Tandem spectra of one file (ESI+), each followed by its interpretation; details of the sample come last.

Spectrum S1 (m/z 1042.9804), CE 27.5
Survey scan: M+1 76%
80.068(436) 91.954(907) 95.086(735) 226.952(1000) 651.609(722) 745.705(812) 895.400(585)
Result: Not annotated. Eluted at 22.6 min.

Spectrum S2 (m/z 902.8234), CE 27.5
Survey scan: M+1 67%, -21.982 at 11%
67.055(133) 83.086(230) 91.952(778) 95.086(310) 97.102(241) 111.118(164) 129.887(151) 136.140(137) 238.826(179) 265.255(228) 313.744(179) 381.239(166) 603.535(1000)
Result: Likely formula C57H104O6 ([M+NH4]+, ion C57H108NO6+). Likely class: Glycerolipids. (p = 0.96). Eluted at 22.6 min.
Fragment ions: 603.535 = C39H71O4+; 265.255 = C18H33O+; 111.118 = C8H15+; 97.102 = C7H13+; 95.086 = C7H11+; 83.086 = C6H11+; 67.055 = C5H7+

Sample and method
Species: Mus musculus
Instrument: Thermo Q Exactive Orbitrap
This injection: material: blood plasma; treatment: vehicle; medium: linoleic acid-enriched diet; sample source: Plasma; diet: LA; chromatography: Reversed phase; Thermo Acclaim C30 (150 x 2.1mm,3um)
Study: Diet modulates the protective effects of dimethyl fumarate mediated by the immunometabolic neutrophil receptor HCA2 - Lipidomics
